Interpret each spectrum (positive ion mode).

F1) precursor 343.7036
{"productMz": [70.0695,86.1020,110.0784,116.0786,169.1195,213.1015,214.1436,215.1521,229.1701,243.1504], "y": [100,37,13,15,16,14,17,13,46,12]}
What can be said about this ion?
Unknown. It comes off at 4.4 min.

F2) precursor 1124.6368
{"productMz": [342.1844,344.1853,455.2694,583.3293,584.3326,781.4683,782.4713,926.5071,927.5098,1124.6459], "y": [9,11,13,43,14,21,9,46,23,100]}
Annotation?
Unassigned. It comes off at 5.9 min.

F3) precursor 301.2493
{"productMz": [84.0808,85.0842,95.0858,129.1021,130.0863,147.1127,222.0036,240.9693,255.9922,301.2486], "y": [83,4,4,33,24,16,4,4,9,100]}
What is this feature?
Putatively Lys-C10:0 (C16H32N2O3, [M+H]+): N(C(=O)CCCCCCCCC)C(CCCCN)C(=O)O Ambiguous: C10:0 N-Acyl Lysine (CCCCCCCCCC(=O)NCCCCC(N)C(=O)O) fits too. It comes off at 6.6 min.
Peak formulas, by exact mass: m/z 84.0808 C5H10N+; m/z 95.0858 C7H11+; m/z 129.1021 C6H13N2O+; m/z 130.0863 C6H12NO2+; m/z 147.1127 C6H15N2O2+; m/z 301.2486 precursor

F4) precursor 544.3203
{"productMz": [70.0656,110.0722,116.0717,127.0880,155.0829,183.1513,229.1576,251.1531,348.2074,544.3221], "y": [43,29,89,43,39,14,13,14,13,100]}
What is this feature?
Unknown. It comes off at 6.8 min.

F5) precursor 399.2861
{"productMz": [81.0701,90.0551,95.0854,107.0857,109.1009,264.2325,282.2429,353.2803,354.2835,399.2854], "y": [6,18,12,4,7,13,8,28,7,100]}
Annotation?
C21H39N2O5+; most likely C21H38N2O5 as [M+H]+. No structure assigned. It comes off at 7.3 min.
Peak formulas, by exact mass: m/z 81.0701 C6H9+; m/z 90.0551 C3H8NO2+; m/z 95.0854 C7H11+; m/z 107.0857 C8H11+; m/z 109.1009 C8H13+; m/z 264.2325 C17H30NO+; m/z 282.2429 C17H32NO2+; m/z 353.2803 C20H37N2O3+ loss of CH2O2; m/z 399.2854 precursor

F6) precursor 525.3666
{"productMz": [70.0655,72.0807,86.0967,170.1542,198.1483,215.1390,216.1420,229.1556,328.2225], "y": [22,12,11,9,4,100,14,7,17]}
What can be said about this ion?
C27H49N4O6+; most likely C27H48N4O6 as [M+H]+. No structure assigned. It comes off at 8.8 min.
Peak formulas, by exact mass: m/z 70.0655 C4H8N+; m/z 72.0807 C4H10N+; m/z 86.0967 C5H12N+; m/z 170.1542 C10H20NO+; m/z 198.1483 C11H20NO2+; m/z 215.1390 C10H19N2O3+; m/z 328.2225 C16H30N3O4+

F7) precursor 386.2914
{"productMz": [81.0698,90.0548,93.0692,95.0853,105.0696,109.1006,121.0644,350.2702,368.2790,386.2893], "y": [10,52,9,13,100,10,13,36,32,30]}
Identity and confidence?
C21H40NO5+; most likely C21H39NO5 as [M+H]+. No structure assigned. It comes off at 9.0 min.
Peak formulas, by exact mass: m/z 81.0698 C6H9+; m/z 90.0548 C3H8NO2+; m/z 93.0692 C7H9+; m/z 95.0853 C7H11+; m/z 105.0696 C8H9+; m/z 109.1006 C8H13+; m/z 121.0644 C8H9O+; m/z 368.2790 C21H38NO4+ loss of H2O; m/z 386.2893 precursor

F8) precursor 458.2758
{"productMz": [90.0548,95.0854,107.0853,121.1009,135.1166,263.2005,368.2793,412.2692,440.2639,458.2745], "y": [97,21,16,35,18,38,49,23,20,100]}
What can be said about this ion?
C23H40NO8+; most likely C23H39NO8 as [M+H]+. No structure assigned. It comes off at 9.0 min.
Peak formulas, by exact mass: m/z 90.0548 C3H8NO2+; m/z 95.0854 C7H11+; m/z 107.0853 C8H11+; m/z 121.1009 C9H13+; m/z 135.1166 C10H15+; m/z 263.2005 C17H27O2+; m/z 368.2793 C21H38NO4+ loss of C2H2O4; m/z 412.2692 C22H38NO6+ loss of CH2O2; m/z 440.2639 C23H38NO7+ loss of H2O; m/z 458.2745 precursor

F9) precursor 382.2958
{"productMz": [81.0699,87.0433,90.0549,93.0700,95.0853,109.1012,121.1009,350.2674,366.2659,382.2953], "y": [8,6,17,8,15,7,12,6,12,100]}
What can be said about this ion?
Composition C22H40NO4+; not identified further. It comes off at 9.3 min.
Peak formulas, by exact mass: m/z 81.0699 C6H9+; m/z 87.0433 C4H7O2+; m/z 90.0549 C3H8NO2+; m/z 93.0700 C7H9+; m/z 95.0853 C7H11+; m/z 109.1012 C8H13+; m/z 121.1009 C9H13+; m/z 382.2953 precursor

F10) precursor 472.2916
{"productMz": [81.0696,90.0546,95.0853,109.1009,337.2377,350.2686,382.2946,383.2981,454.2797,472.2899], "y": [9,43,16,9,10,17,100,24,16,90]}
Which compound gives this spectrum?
Composition C24H42NO8+; not identified further. It comes off at 9.4 min.
Peak formulas, by exact mass: m/z 81.0696 C6H9+; m/z 90.0546 C3H8NO2+; m/z 95.0853 C7H11+; m/z 109.1009 C8H13+; m/z 337.2377 C20H33O4+; m/z 350.2686 C21H36NO3+; m/z 382.2946 C22H40NO4+ loss of C2H2O4; m/z 454.2797 C24H40NO7+ loss of H2O; m/z 472.2899 precursor

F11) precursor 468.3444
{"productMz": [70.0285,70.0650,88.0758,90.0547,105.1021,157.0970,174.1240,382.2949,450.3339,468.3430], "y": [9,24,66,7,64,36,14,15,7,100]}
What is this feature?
Ion formula probably C25H46N3O5+. It comes off at 9.5 min.
Peak formulas, by exact mass: m/z 70.0285 C3H4NO+; m/z 70.0650 C4H8N+; m/z 88.0758 C4H10NO+; m/z 90.0547 C3H8NO2+; m/z 105.1021 C4H13N2O+; m/z 157.0970 C7H13N2O2+; m/z 174.1240 C7H16N3O2+; m/z 382.2949 C22H40NO4+ loss of C3H6N2O; m/z 450.3339 C25H44N3O4+ loss of H2O; m/z 468.3430 precursor

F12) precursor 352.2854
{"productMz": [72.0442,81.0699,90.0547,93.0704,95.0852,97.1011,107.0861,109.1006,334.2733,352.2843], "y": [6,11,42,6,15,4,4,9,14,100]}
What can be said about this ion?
Composition C21H38NO3+; not identified further. It comes off at 10.5 min.
Peak formulas, by exact mass: m/z 72.0442 C3H6NO+; m/z 81.0699 C6H9+; m/z 90.0547 C3H8NO2+; m/z 93.0704 C7H9+; m/z 95.0852 C7H11+; m/z 97.1011 C7H13+; m/z 107.0861 C8H11+; m/z 109.1006 C8H13+; m/z 334.2733 C21H36NO2+ loss of H2O; m/z 352.2843 precursor

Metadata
Organism or sample type: Burkholderia
Instrument: impact
Extract: solid-phase extraction
Genotype: hmgA variant
Strain: Burkholderia cenocepacia J2315
Medium: LB
Project: Burkholderia trimethoprim LB
